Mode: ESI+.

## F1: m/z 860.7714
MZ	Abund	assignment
95.0855	265	C7H11+
121.1011	230	C9H13+
339.2924	174	C24H37N+•
524.2794	175
561.4870	662	C36H65O4+
575.5020	571	C37H67O4+
587.5014	203	C38H67O4+
589.5186	1000	C38H69O4+
603.5334	217	C39H71O4+
666.4927	195
Annotation: triacylglycerol; TG 51:3; C54H98O6; [M+NH4]+. Sum composition; the individual chains are not resolved.

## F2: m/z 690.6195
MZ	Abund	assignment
147.1162	135	C11H15+
152.8718	32
161.1325	67	C12H17+
209.9288	35
230.2512	31
259.2442	38
338.8892	33
352.3597	34
369.3513	1000	C27H45+
614.4862	35
Annotation: cholesteryl ester; CE 20:4; C47H76O2; [M+NH4]+. The chain is known only by its carbons and double bonds.

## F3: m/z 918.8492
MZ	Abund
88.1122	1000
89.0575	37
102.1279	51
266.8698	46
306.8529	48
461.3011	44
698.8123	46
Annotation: Composition C58H112NO6+; not identified further. Likely class: Glycerolipids.

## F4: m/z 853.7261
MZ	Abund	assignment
95.0857	9	C7H11+
549.4887	92	C35H65O4+
571.4679	141	C35H64NaO4+
575.5099	11
577.5265	15
597.4876	27	C37H66NaO4+
599.5043	34	C39H67O4+
603.5321	12	C37H72NaO4+
625.5189	27	C39H70NaO4+
853.7260	1000	C53H98NaO6+ precursor
Annotation: Likely formula C53H98O6 ([M+Na]+, ion C53H98NaO6+). Likely class: Glycerolipids.

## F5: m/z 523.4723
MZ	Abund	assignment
57.0702	234	C4H9+
69.0700	74	C5H9+
71.0857	318	C5H11+
81.0700	96	C6H9+
83.0857	98	C6H11+
85.1012	246	C6H13+
95.0856	237	C7H11+
109.1014	217	C8H13+
123.1174	68	C9H15+
523.4717	1000	C33H63O4+ precursor
Annotation: Composition C33H63O4+; not identified further. Likely class: Glycerolipids.

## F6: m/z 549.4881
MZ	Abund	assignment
57.0702	118	C4H9+
81.0698	113	C6H9+
83.0856	205	C6H11+
95.0857	292	C7H11+
97.1014	125	C7H13+
109.1011	90	C8H13+
123.1166	68	C9H15+
135.1167	71	C10H15+
470.4359	61
549.4884	1000	C35H65O4+ precursor
Annotation: Likely formula C35H66O5 ([M+H-H2O]+, ion C35H65O4+). Likely class: Glycerolipids.

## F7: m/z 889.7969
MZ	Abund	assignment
186.0433	908	C10H6N2O2+•
215.9959	878
314.0139	961
449.3017	1000	C25H41N2O5+
Annotation: Composition C55H105N2O6+; not identified further. Another ion of the same compound would help confirm this.

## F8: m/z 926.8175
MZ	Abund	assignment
81.0698	182	C6H9+
95.0857	227	C7H11+
109.1013	185	C8H13+
135.1169	143	C10H15+
575.5024	143	C37H67O4+
601.5199	466	C39H69O4+
603.5347	367	C39H71O4+
627.5352	1000	C41H71O4+
629.5478	459
655.5617	157
Annotation: Level 3: TG 56:5 | C59H104O6 | [M+NH4]+. Sum composition; the individual chains are not resolved.

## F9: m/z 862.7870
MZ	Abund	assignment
97.1013	121	C7H13+
109.1009	101	C8H13+
549.4879	149	C35H65O4+
563.5025	1000	C36H67O4+
575.5021	179	C37H67O4+
577.5193	417	C37H69O4+
589.5203	324	C38H69O4+
591.5363	299	C38H71O4+
603.5320	251
617.5492	156	C40H73O4+
Annotation: [M+NH4]+ of TG 51:2, C54H100O6 (rule-based lipid annotation). Only the total of carbons and double bonds is known.

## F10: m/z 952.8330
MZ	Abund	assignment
81.0703	180	C6H9+
95.0855	424	C7H11+
109.1012	188	C8H13+
121.1014	187	C9H13+
601.5157	238
603.5355	231	C39H71O4+
627.5335	193	C41H71O4+
629.5502	201	C41H73O4+
653.5476	1000
655.5615	430
Annotation: triacylglycerol; TG 58:6; C61H106O6; [M+NH4]+. Only the total of carbons and double bonds is known.

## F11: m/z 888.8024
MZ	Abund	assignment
81.0699	69	C6H9+
83.0856	82	C6H11+
95.0856	160	C7H11+
97.1013	96	C7H13+
149.1321	63	C11H17+
339.2894	60	C21H39O3+
563.5079	68
575.5001	214
589.5211	1000	C38H69O4+
603.5368	375	C39H71O4+
Annotation: [M+NH4]+ of TG 53:3, C56H102O6 (rule-based lipid annotation). Sum composition; the individual chains are not resolved.

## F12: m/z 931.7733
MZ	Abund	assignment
201.0103	13
294.9635	14
296.8776	15
339.2912	27	C21H39O3+
463.7596	13
603.5345	23
625.5186	50
649.5146	109	C41H70NaO4+
761.1946	13
931.7740	1000	C59H104NaO6+ precursor
Annotation: Ion formula probably C59H104NaO6+.

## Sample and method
Species: Homo sapiens
MS platform: Thermo Q Exactive Orbitrap
Preparation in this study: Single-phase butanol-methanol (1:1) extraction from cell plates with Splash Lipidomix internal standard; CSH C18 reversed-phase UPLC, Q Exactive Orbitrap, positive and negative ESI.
Extract: butanol-methanol (1:1)
Method: positive polarity, reversed-phase C18
Material: LNCaP AI cells
Strain: LNCaP AI
Sample: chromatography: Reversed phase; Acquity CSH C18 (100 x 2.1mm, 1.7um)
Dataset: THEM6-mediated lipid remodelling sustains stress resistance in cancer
